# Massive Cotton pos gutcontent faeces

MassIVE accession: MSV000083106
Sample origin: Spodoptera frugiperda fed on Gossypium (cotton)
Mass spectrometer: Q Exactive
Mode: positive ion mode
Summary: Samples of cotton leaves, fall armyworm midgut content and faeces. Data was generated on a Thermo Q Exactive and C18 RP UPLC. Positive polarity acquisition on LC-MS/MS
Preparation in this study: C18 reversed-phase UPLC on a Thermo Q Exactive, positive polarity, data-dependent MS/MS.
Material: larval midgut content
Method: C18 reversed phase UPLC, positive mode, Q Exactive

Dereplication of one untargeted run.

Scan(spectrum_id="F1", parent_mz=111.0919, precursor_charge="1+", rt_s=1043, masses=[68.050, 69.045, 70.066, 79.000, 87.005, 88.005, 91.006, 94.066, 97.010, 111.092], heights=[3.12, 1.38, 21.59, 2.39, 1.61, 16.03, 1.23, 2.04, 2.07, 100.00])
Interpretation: Composition C6H11N2+; not identified further. (p = 1.00)

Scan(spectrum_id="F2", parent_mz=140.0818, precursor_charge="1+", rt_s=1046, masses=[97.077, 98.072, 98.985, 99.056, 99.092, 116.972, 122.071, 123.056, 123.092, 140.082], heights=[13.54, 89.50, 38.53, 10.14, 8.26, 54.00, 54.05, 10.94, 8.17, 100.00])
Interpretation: C6H10N3O+; most likely C6H9N3O as [M+H]+. No structure assigned. Class: Organonitrogen compounds. (p = 0.95)

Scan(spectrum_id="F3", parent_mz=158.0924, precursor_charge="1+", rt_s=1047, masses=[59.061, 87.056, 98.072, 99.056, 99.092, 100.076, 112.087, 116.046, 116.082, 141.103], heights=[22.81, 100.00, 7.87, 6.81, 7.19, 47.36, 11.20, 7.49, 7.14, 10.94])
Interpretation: Composition C6H12N3O2+; not identified further. (p = 0.99)

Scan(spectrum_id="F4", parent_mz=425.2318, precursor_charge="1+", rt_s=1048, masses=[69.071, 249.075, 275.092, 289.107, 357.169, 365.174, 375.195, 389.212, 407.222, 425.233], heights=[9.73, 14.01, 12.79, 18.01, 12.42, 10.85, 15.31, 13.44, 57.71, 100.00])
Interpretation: Composition C26H33O5+; not identified further. (p = 0.98)

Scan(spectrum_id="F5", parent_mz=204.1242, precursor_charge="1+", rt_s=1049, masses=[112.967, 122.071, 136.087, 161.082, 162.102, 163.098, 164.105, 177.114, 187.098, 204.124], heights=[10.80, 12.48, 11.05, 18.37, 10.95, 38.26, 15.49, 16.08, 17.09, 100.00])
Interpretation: Composition C10H14N5+; not identified further. (p = 0.98)

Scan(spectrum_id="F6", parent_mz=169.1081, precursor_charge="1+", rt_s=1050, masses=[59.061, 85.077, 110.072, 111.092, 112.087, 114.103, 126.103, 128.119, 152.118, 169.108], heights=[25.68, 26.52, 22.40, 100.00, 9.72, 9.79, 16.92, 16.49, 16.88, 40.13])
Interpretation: Composition C7H13N4O+; not identified further. (p = 0.98)

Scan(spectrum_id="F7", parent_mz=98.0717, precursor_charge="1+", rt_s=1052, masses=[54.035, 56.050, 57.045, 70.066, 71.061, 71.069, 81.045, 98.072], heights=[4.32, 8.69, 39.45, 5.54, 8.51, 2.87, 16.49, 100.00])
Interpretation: Composition C4H8N3+; not identified further. (p = 1.00)

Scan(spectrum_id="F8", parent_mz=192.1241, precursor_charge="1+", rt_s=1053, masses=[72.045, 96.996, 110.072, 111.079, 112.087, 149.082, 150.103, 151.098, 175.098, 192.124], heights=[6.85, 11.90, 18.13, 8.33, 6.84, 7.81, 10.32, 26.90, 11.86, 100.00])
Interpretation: Composition C9H14N5+; not identified further. (p = 1.00)

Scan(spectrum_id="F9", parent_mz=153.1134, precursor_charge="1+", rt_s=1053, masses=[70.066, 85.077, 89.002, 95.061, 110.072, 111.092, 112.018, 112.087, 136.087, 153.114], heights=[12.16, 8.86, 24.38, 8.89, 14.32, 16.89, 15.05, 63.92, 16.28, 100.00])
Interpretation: Composition C7H13N4+; not identified further. (p = 1.00)

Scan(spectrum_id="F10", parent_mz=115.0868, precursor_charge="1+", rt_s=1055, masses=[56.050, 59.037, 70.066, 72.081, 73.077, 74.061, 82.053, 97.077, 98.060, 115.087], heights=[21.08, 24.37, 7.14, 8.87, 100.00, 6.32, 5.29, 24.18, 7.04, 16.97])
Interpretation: C5H11N2O+; most likely C5H10N2O as [M+H]+. No structure assigned. (p = 0.92)

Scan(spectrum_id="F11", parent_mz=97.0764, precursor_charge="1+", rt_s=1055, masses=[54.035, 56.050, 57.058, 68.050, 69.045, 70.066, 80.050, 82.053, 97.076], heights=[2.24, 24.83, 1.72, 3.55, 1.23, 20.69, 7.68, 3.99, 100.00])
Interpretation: Composition C5H9N2+; not identified further. (p = 1.00)

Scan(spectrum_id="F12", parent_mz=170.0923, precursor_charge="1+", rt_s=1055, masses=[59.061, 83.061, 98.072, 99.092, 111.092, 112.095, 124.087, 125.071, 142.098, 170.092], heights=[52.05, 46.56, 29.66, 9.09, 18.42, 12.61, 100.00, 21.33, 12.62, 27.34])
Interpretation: Composition C7H12N3O2+; not identified further. (p = 1.00)

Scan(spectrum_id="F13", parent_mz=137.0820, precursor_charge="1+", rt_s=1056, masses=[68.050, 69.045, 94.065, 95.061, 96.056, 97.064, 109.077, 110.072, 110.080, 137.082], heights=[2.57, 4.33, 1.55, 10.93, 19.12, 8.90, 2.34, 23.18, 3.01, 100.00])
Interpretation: Composition C6H9N4+; not identified further. (p = 1.00)

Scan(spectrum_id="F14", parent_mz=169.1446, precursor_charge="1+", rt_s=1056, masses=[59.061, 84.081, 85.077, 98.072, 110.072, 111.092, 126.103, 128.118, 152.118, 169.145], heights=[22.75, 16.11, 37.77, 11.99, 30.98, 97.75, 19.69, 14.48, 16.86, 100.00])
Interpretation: Composition C8H17N4+; not identified further. (p = 0.99)

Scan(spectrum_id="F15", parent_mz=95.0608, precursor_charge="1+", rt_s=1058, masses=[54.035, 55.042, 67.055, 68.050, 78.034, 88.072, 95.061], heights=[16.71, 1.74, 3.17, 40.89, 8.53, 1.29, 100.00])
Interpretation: Composition C5H7N2+; not identified further. Class: Organonitrogen compounds. (p = 1.00)

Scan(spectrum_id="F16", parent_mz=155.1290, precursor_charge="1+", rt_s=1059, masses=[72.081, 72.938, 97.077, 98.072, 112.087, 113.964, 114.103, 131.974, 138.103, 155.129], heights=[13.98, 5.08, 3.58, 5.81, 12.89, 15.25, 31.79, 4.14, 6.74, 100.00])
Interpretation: Composition C7H15N4+; not identified further. (p = 0.99)

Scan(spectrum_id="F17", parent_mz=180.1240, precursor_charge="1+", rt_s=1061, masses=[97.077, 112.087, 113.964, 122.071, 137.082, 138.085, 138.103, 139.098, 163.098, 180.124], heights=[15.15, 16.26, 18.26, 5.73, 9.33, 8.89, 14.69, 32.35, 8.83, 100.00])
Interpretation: Composition C8H14N5+; not identified further. (p = 1.00)

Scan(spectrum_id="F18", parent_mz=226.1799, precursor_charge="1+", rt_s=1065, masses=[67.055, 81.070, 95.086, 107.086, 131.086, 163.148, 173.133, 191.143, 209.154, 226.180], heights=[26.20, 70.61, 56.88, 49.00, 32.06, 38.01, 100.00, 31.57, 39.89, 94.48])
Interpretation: Composition C13H24NO2+; not identified further. (p = 1.00)

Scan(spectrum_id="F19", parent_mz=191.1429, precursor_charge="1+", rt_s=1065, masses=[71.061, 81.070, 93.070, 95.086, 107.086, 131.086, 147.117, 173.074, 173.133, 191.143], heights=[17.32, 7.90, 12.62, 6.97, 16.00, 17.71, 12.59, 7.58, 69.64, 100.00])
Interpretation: Composition C13H19O+; not identified further. (p = 1.00) Possibly an in-source product of F18.

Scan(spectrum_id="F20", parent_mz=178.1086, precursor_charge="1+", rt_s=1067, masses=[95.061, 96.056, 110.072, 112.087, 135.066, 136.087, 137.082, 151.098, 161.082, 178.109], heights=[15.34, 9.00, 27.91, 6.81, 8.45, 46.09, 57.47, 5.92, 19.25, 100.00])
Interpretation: Composition C8H12N5+; not identified further. (p = 1.00)
